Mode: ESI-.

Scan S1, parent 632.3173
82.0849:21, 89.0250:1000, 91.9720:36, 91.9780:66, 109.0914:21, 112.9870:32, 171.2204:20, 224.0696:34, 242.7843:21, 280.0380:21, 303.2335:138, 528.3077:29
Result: Composition C28H52NNaO11P-; not identified further. Another ion of the same compound would help confirm this. Confidence 0.98. Retention time: 155 s. CE 27.5.
Peak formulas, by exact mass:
- 89.0250 C3H5O3-

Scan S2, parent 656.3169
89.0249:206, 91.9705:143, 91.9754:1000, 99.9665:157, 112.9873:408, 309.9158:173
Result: Composition C30H52NNaO11P-; not identified further. Another ion of the same compound would help confirm this. Confidence 0.98. Retention time: 156 s. CE 27.5.
Peak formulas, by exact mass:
- 89.0249 C3H5O3-
- 112.9873 C4HO4-

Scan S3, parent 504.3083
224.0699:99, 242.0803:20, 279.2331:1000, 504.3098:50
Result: C25H47NO7P-; most likely C25H48NO7P as [M-H]-. No structure assigned. Confidence 0.99. Retention time: 158 s. CE 27.5.
Candidates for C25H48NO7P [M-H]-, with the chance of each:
- CCCCCC=CCC=CCCCCCCCC(=O)OCC(O)COP(=O)(O)OCCN(C)C (in silico) 13%
- CCCCCC=CCC=CCCCCCCCC(=O)OC(CO)COP(=O)(O)OCCN(C)C 13%
- something else 74%
Peak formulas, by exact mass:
- 224.0699 C7H15NO5P-
- 279.2331 C18H31O2-
- 504.3098 C25H47NO7P- precursor

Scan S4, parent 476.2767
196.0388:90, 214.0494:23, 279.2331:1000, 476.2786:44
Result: Fragments are those of a lysophosphatidylethanolamine. Mass fits LPE 18:2, C23H44NO7P, as [M-H]-. Double-bond position and branching are not determined. Retention time: 160 s. CE 27.5.
Peak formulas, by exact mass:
- 196.0388 C5H11NO5P-
- 279.2331 C18H31O2-
- 476.2786 C23H43NO7P- precursor

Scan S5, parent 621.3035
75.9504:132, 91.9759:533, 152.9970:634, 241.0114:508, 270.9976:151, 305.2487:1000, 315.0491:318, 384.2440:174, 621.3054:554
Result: Fragments are those of a lysophosphatidylinositol. Mass fits LPI 20:3, C29H51O12P, as [M-H]-. Retention time: 160 s. CE 27.5.
Peak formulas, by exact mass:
- 152.9970 C3H6O5P-
- 241.0114 C6H10O8P-
- 305.2487 C20H33O2-
- 315.0491 C9H16O10P-
- 384.2440 C21H37O4P-•
- 621.3054 C29H50O12P- precursor

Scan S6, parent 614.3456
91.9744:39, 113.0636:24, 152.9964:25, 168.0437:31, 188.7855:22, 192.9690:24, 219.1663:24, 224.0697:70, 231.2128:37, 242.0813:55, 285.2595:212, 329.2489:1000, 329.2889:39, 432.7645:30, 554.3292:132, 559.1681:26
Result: [M+HCOO]- of LPC 22:5, C30H52NO7P (rule-based lipid annotation). The chain is known only by its carbons and double bonds. Retention time: 164 s. CE 27.5.
Peak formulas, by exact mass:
- 224.0697 C7H15NO5P-
- 285.2595 C21H33-
- 329.2489 C22H33O2-
- 554.3292 C29H49NO7P- loss of C2H4O2

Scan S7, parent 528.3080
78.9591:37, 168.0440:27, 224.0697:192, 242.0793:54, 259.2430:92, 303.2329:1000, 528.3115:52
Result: C27H47NO7P-; most likely C27H48NO7P as [M-H]-. No structure assigned. Confidence 0.99. Retention time: 166 s. CE 27.5.
Peak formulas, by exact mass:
- 224.0697 C7H15NO5P-
- 242.0793 C7H17NO6P-
- 259.2430 C19H31-
- 303.2329 C20H31O2-
- 528.3115 C27H47NO7P- precursor

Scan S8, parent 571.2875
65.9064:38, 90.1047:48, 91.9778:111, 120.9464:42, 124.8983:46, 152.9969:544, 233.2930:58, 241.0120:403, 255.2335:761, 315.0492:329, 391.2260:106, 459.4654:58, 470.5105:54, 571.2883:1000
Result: [M-H]- of LPI 16:0, C25H49O12P (rule-based lipid annotation). Retention time: 168 s. CE 27.5.
Peak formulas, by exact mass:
- 152.9969 C3H6O5P-
- 241.0120 C6H10O8P-
- 255.2335 C16H31O2-
- 315.0492 C9H16O10P-
- 391.2260 C19H36O6P-
- 571.2883 C25H48O12P- precursor

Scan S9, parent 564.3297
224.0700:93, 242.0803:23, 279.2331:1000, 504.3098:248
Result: Level 3: LPC 18:2 | C26H50NO7P | [M+HCOO]-. Double-bond position and branching are not determined. Retention time: 171 s. CE 27.5.
Peak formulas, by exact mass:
- 224.0700 C7H15NO5P-
- 279.2331 C18H31O2-
- 504.3098 C25H47NO7P- loss of C2H4O2

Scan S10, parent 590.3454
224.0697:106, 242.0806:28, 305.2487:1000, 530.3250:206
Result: LPC 20:3, C28H52NO7P, [M+HCOO]-; lysophosphatidylcholine by its class-specific fragments. Retention time: 176 s. CE 27.5.
Peak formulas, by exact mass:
- 224.0697 C7H15NO5P-
- 305.2487 C20H33O2-
- 530.3250 C27H49NO7P- loss of C2H4O2

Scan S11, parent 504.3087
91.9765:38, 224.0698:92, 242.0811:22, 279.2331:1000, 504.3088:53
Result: C25H47NO7P-; most likely C25H48NO7P as [M-H]-. No structure assigned. Confidence 0.99. Retention time: 179 s. CE 27.5.
Candidates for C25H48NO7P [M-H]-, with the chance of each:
- CCCCCC=CCC=CCCCCCCCC(=O)OCC(O)COP(=O)(O)OCCN(C)C (in silico) 13%
- CCCCCC=CCC=CCCCCCCCC(=O)OC(CO)COP(=O)(O)OCCN(C)C 13%
- something else 74%
Peak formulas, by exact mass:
- 224.0698 C7H15NO5P-
- 279.2331 C18H31O2-
- 504.3088 C25H47NO7P- precursor

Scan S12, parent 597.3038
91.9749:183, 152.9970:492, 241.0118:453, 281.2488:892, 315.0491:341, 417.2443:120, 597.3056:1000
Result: Level 3: LPI 18:1 | C27H51O12P | [M-H]-. Retention time: 179 s. CE 27.5.
Peak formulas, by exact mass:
- 152.9970 C3H6O5P-
- 241.0118 C6H10O8P-
- 281.2488 C18H33O2-
- 315.0491 C9H16O10P-
- 417.2443 C21H38O6P-
- 597.3056 C27H50O12P- precursor

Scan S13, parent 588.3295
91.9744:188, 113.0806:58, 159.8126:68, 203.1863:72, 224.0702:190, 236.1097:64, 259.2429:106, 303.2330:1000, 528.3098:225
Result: lysophosphatidylcholine; LPC 20:4; C28H50NO7P; [M+HCOO]-. Retention time: 179 s. CE 27.5.
Peak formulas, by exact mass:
- 224.0702 C7H15NO5P-
- 236.1097 C16H14NO-
- 259.2429 C19H31-
- 303.2330 C20H31O2-
- 528.3098 C27H47NO7P- loss of C2H4O2

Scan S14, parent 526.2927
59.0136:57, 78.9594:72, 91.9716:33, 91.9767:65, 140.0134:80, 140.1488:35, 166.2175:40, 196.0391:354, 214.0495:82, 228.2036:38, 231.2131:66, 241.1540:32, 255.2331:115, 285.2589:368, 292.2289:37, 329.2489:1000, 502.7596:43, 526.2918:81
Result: lysophosphatidylethanolamine; LPE 22:5; C27H46NO7P; [M-H]-. Double-bond position and branching are not determined. Retention time: 182 s. CE 27.5.
Peak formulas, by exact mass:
- 59.0136 C2H3O2-
- 78.9594 O3P-
- 196.0391 C5H11NO5P-
- 214.0495 C5H13NO6P-
- 231.2131 C17H27-
- 255.2331 C16H31O2-
- 285.2589 C21H33-
- 329.2489 C22H33O2-
- 526.2918 C27H45NO7P- precursor

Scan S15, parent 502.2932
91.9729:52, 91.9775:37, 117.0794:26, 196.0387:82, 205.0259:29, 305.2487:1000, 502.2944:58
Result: [M-H]- of LPE 20:3, C25H46NO7P (rule-based lipid annotation). Retention time: 182 s. CE 27.5.
Peak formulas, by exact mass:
- 196.0387 C5H11NO5P-
- 305.2487 C20H33O2-
- 502.2944 C25H45NO7P- precursor

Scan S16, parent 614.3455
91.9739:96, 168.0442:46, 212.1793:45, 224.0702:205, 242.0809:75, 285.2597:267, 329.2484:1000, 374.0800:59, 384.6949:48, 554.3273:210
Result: lysophosphatidylcholine; LPC 22:5; C30H52NO7P; [M+HCOO]-. The chain is known only by its carbons and double bonds. Retention time: 185 s. CE 27.5.
Peak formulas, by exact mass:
- 168.0442 C4H11NO4P-
- 224.0702 C7H15NO5P-
- 242.0809 C7H17NO6P-
- 285.2597 C21H33-
- 329.2484 C22H33O2-
- 554.3273 C29H49NO7P- loss of C2H4O2

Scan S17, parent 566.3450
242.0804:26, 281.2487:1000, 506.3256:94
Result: C27H53NO9P-; most likely C26H52NO7P as [M+HCOO]-. No structure assigned. Confidence 0.99. Retention time: 187 s. CE 27.5.
Peak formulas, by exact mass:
- 281.2487 C18H33O2-
- 506.3256 C25H49NO7P- loss of C2H4O2

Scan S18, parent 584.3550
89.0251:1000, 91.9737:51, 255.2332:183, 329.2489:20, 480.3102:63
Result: Composition C27H55NO10P-; not identified further. Another ion of the same compound would help confirm this. Confidence 0.96. Retention time: 188 s. CE 27.5.
Peak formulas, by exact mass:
- 89.0251 C3H5O3-
- 255.2332 C16H31O2-
- 480.3102 C23H47NO7P-

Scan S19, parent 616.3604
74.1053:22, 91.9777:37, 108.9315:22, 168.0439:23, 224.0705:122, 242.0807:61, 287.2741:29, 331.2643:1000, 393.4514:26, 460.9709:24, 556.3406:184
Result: LPC 22:4, C30H54NO7P, [M+HCOO]-; lysophosphatidylcholine by its class-specific fragments. Retention time: 190 s. CE 27.5.
Peak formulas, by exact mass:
- 224.0705 C7H15NO5P-
- 242.0807 C7H17NO6P-
- 331.2643 C22H35O2-
- 556.3406 C29H51NO7P- loss of C2H4O2

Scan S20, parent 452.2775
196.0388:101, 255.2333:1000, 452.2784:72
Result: Level 3: LPE 16:0 | C21H44NO7P | [M-H]-. Branching and the place of the chain on the backbone are not determined. Retention time: 192 s. CE 27.5.
Peak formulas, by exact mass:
- 196.0388 C5H11NO5P-
- 255.2333 C16H31O2-
- 452.2784 C21H43NO7P- precursor

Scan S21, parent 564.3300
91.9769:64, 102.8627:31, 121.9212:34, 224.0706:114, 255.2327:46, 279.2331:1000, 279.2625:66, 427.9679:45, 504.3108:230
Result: LPC 18:2, C26H50NO7P, [M+HCOO]-; lysophosphatidylcholine by its class-specific fragments. The chain is known only by its carbons and double bonds. Retention time: 193 s. CE 27.5.
Peak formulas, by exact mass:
- 224.0706 C7H15NO5P-
- 255.2327 C16H31O2-
- 279.2331 C18H31O2-
- 504.3108 C25H47NO7P- loss of C2H4O2

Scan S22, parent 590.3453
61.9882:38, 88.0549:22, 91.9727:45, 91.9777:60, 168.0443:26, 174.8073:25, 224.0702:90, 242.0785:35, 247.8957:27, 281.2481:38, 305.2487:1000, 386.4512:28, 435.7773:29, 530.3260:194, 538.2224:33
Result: [M+HCOO]- of LPC 20:3, C28H52NO7P (rule-based lipid annotation). The chain is known only by its carbons and double bonds. Retention time: 198 s. CE 27.5.
Peak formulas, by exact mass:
- 224.0702 C7H15NO5P-
- 305.2487 C20H33O2-
- 530.3260 C27H49NO7P- loss of C2H4O2

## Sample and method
Mass spectrometer: Thermo Q Exactive Orbitrap
Run type: pooled QC
Sample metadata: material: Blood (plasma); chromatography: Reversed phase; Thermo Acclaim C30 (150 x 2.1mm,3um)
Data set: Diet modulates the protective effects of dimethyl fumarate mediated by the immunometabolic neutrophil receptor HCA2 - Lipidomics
